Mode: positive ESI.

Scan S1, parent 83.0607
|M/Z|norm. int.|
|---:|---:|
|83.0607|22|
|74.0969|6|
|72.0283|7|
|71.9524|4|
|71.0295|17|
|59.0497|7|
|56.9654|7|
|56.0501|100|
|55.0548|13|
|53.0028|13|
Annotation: C4H7N2+; most likely C4H6N2 as [M+H]+. No structure assigned. Confidence 0.97. Retention time: 0.0 min.
Annotated peaks: 83.0607 precursor; 56.0501 C3H6N+ (HCN lost)
Possible structures for C4H6N2 [M+H]+ (probability): Fomepizole, Cc1cn[nH]c1 (0.35); 4-methylimidazole, Cc1cnc[nH]1 (0.06); not listed (0.59)

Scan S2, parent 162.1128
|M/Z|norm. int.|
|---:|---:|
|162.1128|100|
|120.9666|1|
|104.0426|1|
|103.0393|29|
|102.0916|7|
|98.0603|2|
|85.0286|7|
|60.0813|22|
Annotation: Composition C7H16NO3+; not identified further. Confidence 1.00. Retention time: 0.3 min.
Annotated peaks: 162.1128 precursor; 103.0393 C4H7O3+ (C3H9N lost); 102.0916 C5H12NO+ (C2H4O2 lost); 98.0603 C5H8NO+ (C2H8O2 lost); 85.0286 C4H5O2+ (C3H11NO lost); 60.0813 C3H10N+ (C4H6O3 lost)

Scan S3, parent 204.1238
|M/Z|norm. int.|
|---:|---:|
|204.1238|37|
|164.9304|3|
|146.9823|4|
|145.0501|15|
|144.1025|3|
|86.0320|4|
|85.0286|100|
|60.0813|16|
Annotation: Acetylcarnitine, C9H18NO4, [M]+, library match (level 2). SMILES CC(=O)OC(CC(=O)O)C[N+](C)(C)C Shorthand CAR 2:0. Belongs to Fatty Acyls. Retention time: 0.3 min.
Annotated peaks: 204.1238 precursor; 145.0501 C6H9O4+ (C3H9N lost); 144.1025 C7H14NO2+ (C2H4O2 lost); 85.0286 C4H5O2+ acylcarnitine marker; 60.0813 C3H10N+ protonated trimethylamine

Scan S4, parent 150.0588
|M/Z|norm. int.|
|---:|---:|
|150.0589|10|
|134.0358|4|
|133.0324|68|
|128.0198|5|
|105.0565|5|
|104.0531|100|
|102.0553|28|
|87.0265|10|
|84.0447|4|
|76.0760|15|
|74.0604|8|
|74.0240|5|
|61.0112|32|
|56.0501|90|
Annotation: Neutral formula C5H11NO2S ([M+H]+); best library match Methionine, SMILES CSCCC(N)C(=O)O. A positional isomer or stereoisomer could give the same spectrum. Compound class: Carboxylic acids and derivatives. Retention time: 0.3 min.
Annotated peaks: 150.0589 precursor; 133.0324 C5H9O2S+ (NH3 lost); 104.0531 C4H10NS+ (CH2O2 lost); 102.0553 C4H8NO2+ (CH4S lost); 87.0265 C4H7S+ (CH5NO2 lost); 84.0447 C4H6NO+ (CH6OS lost); 74.0604 C3H8NO+ (C2H4OS lost); 74.0240 C2H4NO2+ (C3H8S lost); 61.0112 C2H5S+ (C3H7NO2 lost); 56.0501 C3H6N+ (C2H6O2S lost)

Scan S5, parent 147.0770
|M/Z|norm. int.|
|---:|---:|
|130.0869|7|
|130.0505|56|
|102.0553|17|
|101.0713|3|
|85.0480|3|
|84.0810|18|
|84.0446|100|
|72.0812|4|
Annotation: Glutamine, C5H10N2O3, [M+H]+, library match (level 2). SMILES C(CC(N)C(=O)O)C(N)=O. (Organic acids and derivatives / Carboxylic acids and derivatives). Retention time: 0.3 min.
Annotated peaks: 130.0505 C5H8NO3+ (NH3 lost); 102.0553 C4H8NO2+ (CH3NO lost); 101.0713 C4H9N2O+ (CH2O2 lost); 84.0446 C4H6NO+ (CH5NO2 lost)

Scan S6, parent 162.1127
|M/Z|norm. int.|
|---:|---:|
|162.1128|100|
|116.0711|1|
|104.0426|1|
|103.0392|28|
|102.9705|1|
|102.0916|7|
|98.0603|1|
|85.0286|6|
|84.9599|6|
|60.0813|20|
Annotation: Composition C7H16NO3+; not identified further. Class: Organonitrogen compounds. Confidence 1.00. Retention time: 0.4 min.
Annotated peaks: 162.1128 precursor; 103.0392 C4H7O3+ (C3H9N lost); 102.0916 C5H12NO+ (C2H4O2 lost); 85.0286 C4H5O2+ (C3H11NO lost); 60.0813 C3H10N+ (C4H6O3 lost)

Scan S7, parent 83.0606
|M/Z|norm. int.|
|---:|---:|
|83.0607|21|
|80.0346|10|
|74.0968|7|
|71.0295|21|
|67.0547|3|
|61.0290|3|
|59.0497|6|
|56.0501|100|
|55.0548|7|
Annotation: C4H7N2+; most likely C4H6N2 as [M+H]+. No structure assigned. Confidence 0.97. Retention time: 0.5 min.
Annotated peaks: 83.0607 precursor; 56.0501 C3H6N+ (HCN lost)
Possible structures for C4H6N2 [M+H]+ (probability): Fomepizole, Cc1cn[nH]c1 (0.35); 4-methylimidazole, Cc1cnc[nH]1 (0.06); not listed (0.59)

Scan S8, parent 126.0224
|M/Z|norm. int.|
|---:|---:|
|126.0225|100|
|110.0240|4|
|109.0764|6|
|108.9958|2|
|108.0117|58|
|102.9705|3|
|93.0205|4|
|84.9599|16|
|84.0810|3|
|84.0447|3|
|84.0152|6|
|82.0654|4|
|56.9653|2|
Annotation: Best structure, with high confidence: Taurine, NCCS(=O)(=O)O (C2H7NO3S, [M+H]+). Class: Organic sulfonic acids and derivatives. Confidence 0.93. Retention time: 0.5 min.
Annotated peaks: 126.0225 precursor; 108.9958 C2H5O3S+ (NH3 lost); 108.0117 C2H6NO2S+ (H2O lost)
Possible structures for C2H7NO3S [M+H]+ (probability): Taurine, NCCS(=O)(=O)O (0.93); not listed (0.07)

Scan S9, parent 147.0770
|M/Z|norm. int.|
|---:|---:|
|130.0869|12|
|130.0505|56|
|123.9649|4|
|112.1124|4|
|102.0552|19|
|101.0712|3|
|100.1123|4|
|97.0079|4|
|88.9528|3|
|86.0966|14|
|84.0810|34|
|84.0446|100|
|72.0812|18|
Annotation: Best structure, with high confidence: Glutamine, NC(=O)CCC(N)C(=O)O (C5H10N2O3, [M+H]+). Class: Carboxylic acids and derivatives. Confidence 0.94. Retention time: 0.7 min.
Annotated peaks: 130.0505 C5H8NO3+ (NH3 lost); 102.0552 C4H8NO2+ (CH3NO lost); 84.0446 C4H6NO+ (CH5NO2 lost); 72.0812 C4H10N+ (CHNO3 lost)
Possible structures for C5H10N2O3 [M+H]+ (probability): Glutamine, NC(=O)CCC(N)C(=O)O (0.94); not listed (0.06)

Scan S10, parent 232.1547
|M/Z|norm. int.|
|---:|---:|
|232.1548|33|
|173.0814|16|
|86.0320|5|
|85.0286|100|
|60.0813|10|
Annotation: [M+H]+ of CAR 4:0, C11H21NO4; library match, given at the level the spectrum supports. The spectrum gives chain length, not branching or attachment site. Compound class: acylcarnitine. Retention time: 0.8 min.
Annotated peaks: 232.1548 precursor; 173.0814 C8H13O4+ (C3H9N lost); 85.0286 C4H5O2+ (C7H17NO2 lost); 60.0813 C3H10N+ (C8H12O4 lost)

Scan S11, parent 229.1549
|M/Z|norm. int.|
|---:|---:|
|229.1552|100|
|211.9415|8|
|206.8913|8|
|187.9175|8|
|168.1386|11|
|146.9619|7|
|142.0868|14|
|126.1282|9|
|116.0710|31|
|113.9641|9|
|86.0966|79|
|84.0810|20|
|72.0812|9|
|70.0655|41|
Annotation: C11H21N2O3+; most likely C11H20N2O3 as [M+H]+. No structure assigned. Class: Carboxylic acids and derivatives. Confidence 0.78. Retention time: 0.8 min.
Annotated peaks: 229.1552 precursor; 168.1386 C10H18NO+ (CH3NO2 lost); 142.0868 C7H12NO2+ (C4H9NO lost); 126.1282 C8H16N+ (C3H5NO3 lost); 116.0710 C5H10NO2+ (C6H11NO lost); 86.0966 C5H12N+ (C6H9NO3 lost); 84.0810 C5H10N+ (C6H11NO3 lost); 72.0812 C4H10N+ (C7H11NO3 lost); 70.0655 C4H8N+ (C7H13NO3 lost)
Possible structures for C11H20N2O3 [M+H]+ (probability): Leucylproline, CC(C)CC(N)C(=O)N1CCCC1C(=O)O (0.16); not listed (0.84)

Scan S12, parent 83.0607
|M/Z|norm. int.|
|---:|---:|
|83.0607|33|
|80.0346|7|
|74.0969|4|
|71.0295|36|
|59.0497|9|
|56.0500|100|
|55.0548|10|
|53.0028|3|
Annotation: C4H7N2+; most likely C4H6N2 as [M+H]+. No structure assigned. Confidence 0.97. Retention time: 0.9 min.
Annotated peaks: 83.0607 precursor; 56.0500 C3H6N+ (HCN lost)
Possible structures for C4H6N2 [M+H]+ (probability): Fomepizole, Cc1cn[nH]c1 (0.35); 4-methylimidazole, Cc1cnc[nH]1 (0.06); not listed (0.59)

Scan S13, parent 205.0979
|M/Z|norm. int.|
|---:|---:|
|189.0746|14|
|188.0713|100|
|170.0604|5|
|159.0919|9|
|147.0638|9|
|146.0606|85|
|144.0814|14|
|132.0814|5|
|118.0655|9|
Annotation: [M+H]+, C11H12N2O2, NC(Cc1c[nH]c2ccccc12)C(=O)O, Tryptophan [level 2] Alternative with the same formula: O=C(O)CNCc1c[nH]c2ccccc12. (Organoheterocyclic compounds / Indoles and derivatives). Retention time: 1.0 min.
Annotated peaks: 188.0713 C11H10NO2+ (NH3 lost); 170.0604 C11H8NO+ (H2O + NH3 lost); 159.0919 C10H11N2+ (CH2O2 lost); 146.0606 C9H8NO+ (C2H5NO lost); 144.0814 C10H10N+ (CH3NO2 lost); 132.0814 C9H10N+ (C2H3NO2 lost); 118.0655 C8H8N+ (C3H5NO2 lost)

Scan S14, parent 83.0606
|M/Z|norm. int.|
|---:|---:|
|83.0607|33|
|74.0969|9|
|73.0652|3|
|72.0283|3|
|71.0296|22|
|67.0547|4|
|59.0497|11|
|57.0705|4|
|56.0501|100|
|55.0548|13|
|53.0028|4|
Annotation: C4H7N2+; most likely C4H6N2 as [M+H]+. No structure assigned. Confidence 0.97. Retention time: 1.0 min.
Annotated peaks: 83.0607 precursor; 56.0501 C3H6N+ (HCN lost)
Possible structures for C4H6N2 [M+H]+ (probability): Fomepizole, Cc1cn[nH]c1 (0.35); 4-methylimidazole, Cc1cnc[nH]1 (0.06); not listed (0.59)

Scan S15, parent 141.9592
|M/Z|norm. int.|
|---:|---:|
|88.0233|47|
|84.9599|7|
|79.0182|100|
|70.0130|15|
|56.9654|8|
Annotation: No confident match or formula. Retention time: 1.0 min.

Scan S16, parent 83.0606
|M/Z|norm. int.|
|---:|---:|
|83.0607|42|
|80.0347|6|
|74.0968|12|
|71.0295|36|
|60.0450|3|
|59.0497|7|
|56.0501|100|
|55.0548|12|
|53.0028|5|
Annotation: C4H7N2+; most likely C4H6N2 as [M+H]+. No structure assigned. Confidence 0.96. Retention time: 1.2 min.
Annotated peaks: 83.0607 precursor; 56.0501 C3H6N+ (HCN lost)
Possible structures for C4H6N2 [M+H]+ (probability): Fomepizole, Cc1cn[nH]c1 (0.34); 4-methylimidazole, Cc1cnc[nH]1 (0.06); not listed (0.60)

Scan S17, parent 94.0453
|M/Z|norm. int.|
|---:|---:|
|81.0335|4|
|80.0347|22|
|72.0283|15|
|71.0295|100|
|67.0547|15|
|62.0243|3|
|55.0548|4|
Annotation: Not annotated. Retention time: 1.4 min.

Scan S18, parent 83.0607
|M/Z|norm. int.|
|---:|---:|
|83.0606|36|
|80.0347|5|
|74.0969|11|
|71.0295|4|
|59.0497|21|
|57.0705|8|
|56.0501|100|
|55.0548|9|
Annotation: C4H7N2+; most likely C4H6N2 as [M+H]+. No structure assigned. Confidence 0.96. Retention time: 1.4 min.
Annotated peaks: 83.0606 precursor; 56.0501 C3H6N+ (HCN lost)
Possible structures for C4H6N2 [M+H]+ (probability): Fomepizole, Cc1cn[nH]c1 (0.34); 4-methylimidazole, Cc1cnc[nH]1 (0.06); not listed (0.60)

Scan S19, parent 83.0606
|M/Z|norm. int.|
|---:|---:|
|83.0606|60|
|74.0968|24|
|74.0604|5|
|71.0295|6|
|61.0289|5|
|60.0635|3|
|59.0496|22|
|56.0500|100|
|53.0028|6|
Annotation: C4H7N2+; most likely C4H6N2 as [M+H]+. No structure assigned. Confidence 0.94. Retention time: 1.5 min.
Annotated peaks: 83.0606 precursor; 56.0500 C3H6N+ (HCN lost)
Possible structures for C4H6N2 [M+H]+ (probability): Fomepizole, Cc1cn[nH]c1 (0.34); 4-methylimidazole, Cc1cnc[nH]1 (0.06); not listed (0.60)

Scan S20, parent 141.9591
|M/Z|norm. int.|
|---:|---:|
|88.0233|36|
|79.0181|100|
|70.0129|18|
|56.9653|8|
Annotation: Not annotated. Retention time: 1.8 min.

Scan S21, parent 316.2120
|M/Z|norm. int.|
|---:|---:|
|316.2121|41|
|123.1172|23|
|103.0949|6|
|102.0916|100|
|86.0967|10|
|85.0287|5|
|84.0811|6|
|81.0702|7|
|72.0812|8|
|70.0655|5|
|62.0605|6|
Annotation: C16H30NO5+; most likely C16H29NO5 as [M+H]+. No structure assigned. Class: Fatty Acyls. Confidence 0.95. Retention time: 1.9 min.
Annotated peaks: 316.2121 precursor; 123.1172 C9H15+ (C7H15NO5 lost); 102.0916 C5H12NO+; 86.0967 C5H12N+; 85.0287 C4H5O2+; 84.0811 C5H10N+; 81.0702 C6H9+; 72.0812 C4H10N+; 70.0655 C4H8N+; 62.0605 C2H8NO+
Possible structures for C16H29NO5 [M+H]+ (probability): COC(=O)CCC(=O)OCCN1C(C)(C)CC(O)CC1(C)C (0.10); CC1(C)CC(OC(=O)CCCC(=O)O)CC(C)(C)N1CCO (in silico) (0.04); COC(=O)CCC(=O)OC1CC(C)(C)N(CCO)C(C)(C)C1 (in silico) (0.04); not listed (0.82)

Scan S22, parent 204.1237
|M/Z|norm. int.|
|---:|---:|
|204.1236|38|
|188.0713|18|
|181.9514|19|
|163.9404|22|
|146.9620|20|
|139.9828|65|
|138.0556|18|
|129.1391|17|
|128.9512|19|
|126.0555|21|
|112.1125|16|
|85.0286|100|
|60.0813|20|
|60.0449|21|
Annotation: Composition C9H18NO4+; not identified further. Confidence 0.97. Retention time: 2.3 min.
Annotated peaks: 204.1236 precursor; 138.0556 C7H8NO2+ (C2H10O2 lost); 126.0555 C6H8NO2+ (C3H10O2 lost); 112.1125 C7H14N+ (C2H4O4 lost); 85.0286 C4H5O2+ (C5H13NO2 lost); 60.0813 C3H10N+ (C6H8O4 lost); 60.0449 C2H6NO+ (C7H12O3 lost)

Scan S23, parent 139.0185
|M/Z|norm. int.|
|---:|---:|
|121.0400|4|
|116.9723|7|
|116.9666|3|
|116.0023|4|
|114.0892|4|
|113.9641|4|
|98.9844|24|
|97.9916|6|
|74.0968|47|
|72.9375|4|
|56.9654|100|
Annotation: Unassigned. Retention time: 3.2 min.

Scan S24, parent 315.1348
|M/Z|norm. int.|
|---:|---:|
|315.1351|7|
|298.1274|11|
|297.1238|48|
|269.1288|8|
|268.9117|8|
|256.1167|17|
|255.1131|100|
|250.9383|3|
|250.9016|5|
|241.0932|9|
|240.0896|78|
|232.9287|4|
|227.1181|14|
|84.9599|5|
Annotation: C17H19N2O4+; most likely C17H18N2O4 as [M+H]+. No structure assigned. Confidence 0.94. Retention time: 3.4 min.
Annotated peaks: 315.1351 precursor; 297.1238 C17H17N2O3+ (H2O lost); 269.1288 C16H17N2O2+ (CH2O2 lost); 255.1131 C15H15N2O2+ (C2H4O2 lost); 240.0896 C14H12N2O2+•; 227.1181 C14H15N2O+ (C3H4O3 lost)

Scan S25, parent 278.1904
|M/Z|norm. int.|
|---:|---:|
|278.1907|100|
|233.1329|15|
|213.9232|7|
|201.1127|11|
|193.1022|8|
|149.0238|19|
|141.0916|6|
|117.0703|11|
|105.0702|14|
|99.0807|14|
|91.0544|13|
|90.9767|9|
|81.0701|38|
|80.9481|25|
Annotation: Composition C20H24N+; not identified further. Class: Dibenzocycloheptenes. Confidence 1.00. Retention time: 3.5 min.
Annotated peaks: 278.1907 precursor; 233.1329 C18H17+ (C2H7N lost); 193.1022 C15H13+ (C5H11N lost); 117.0703 C9H9+ (C11H15N lost); 105.0702 C8H9+ (C12H15N lost); 91.0544 C7H7+ (C13H17N lost); 81.0701 C6H9+ (C14H15N lost)

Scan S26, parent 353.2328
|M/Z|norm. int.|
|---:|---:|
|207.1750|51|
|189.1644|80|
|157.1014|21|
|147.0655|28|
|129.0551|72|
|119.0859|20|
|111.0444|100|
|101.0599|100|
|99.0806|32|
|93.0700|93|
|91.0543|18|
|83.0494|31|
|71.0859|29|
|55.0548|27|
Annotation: Composition C20H33O5+; not identified further. Confidence 0.99. Retention time: 3.5 min.
Annotated peaks: 207.1750 C14H23O+ (C6H10O4 lost); 189.1644 C14H21+ (C6H12O5 lost); 157.1014 C12H13+ (C8H20O5 lost); 147.0655 C6H11O4+; 129.0551 C6H9O3+; 119.0859 C9H11+; 111.0444 C6H7O2+; 101.0599 C5H9O2+; 99.0806 C6H11O+; 93.0700 C7H9+; 91.0543 C7H7+; 83.0494 C5H7O+; 71.0859 C5H11+; 55.0548 C4H7+
Possible structures for C20H34O6 [M+H-H2O]+ (probability): 6,15-diketo-13,14-dihydroprostaglandinf1alpha, CCCCCC(=O)CCC1C(O)CC(O)C1CC(=O)CCCCC(=O)O (0.22); not listed (0.78)

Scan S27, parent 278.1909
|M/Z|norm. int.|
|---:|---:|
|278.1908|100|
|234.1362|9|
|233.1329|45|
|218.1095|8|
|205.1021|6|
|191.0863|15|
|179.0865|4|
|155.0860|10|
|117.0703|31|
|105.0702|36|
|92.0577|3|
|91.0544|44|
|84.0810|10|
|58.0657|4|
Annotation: C20H23N, seen as [M+H]+. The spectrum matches Amitriptyline, CN(C)CCC=C1c2ccccc2CCc2ccccc21 (MSI level 2). Class: Dibenzocycloheptenes. Retention time: 3.8 min.
Annotated peaks: 278.1908 precursor; 233.1329 C18H17+ (C2H7N lost); 218.1095 C17H14+•; 205.1021 C16H13+ (C4H11N lost); 191.0863 C15H11+ (C5H13N lost); 179.0865 C14H11+ (C6H13N lost); 155.0860 C12H11+ (C8H13N lost); 117.0703 C9H9+ (C11H15N lost); 105.0702 C8H9+ (C12H15N lost); 91.0544 C7H7+ benzyl/tropylium; 84.0810 C5H10N+ (C15H14 lost); 58.0657 C3H8N+ dimethyliminium

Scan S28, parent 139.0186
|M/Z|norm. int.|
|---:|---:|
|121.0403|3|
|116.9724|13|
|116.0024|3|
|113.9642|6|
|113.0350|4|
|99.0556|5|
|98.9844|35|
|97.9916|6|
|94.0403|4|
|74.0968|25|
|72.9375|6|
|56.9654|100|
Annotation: No confident match or formula. Retention time: 3.8 min.

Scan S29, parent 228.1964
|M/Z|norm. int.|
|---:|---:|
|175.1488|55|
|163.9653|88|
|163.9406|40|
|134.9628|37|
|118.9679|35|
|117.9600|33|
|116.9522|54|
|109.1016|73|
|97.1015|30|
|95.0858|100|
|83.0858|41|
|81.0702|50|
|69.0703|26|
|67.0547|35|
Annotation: Composition C13H26NO2+; not identified further. Confidence 0.99. Retention time: 3.9 min.
Annotated peaks: 175.1488 C13H19+ (2 H2O + NH3 lost); 109.1016 C8H13+ (C5H13NO2 lost); 97.1015 C7H13+ (C6H13NO2 lost); 95.0858 C7H11+ (C6H15NO2 lost); 83.0858 C6H11+ (C7H15NO2 lost); 81.0702 C6H9+ (C7H17NO2 lost); 69.0703 C5H9+ (C8H17NO2 lost); 67.0547 C5H7+ (C8H19NO2 lost)

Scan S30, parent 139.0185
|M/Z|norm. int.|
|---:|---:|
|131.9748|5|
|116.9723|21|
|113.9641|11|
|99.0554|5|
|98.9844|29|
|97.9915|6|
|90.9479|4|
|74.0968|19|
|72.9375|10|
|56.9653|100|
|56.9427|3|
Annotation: No annotation. Retention time: 4.0 min.

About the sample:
Organism: Mus musculus
Instrument: Q Exactive
Study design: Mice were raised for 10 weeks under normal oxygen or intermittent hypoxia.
Material: pulmonary artery
Study: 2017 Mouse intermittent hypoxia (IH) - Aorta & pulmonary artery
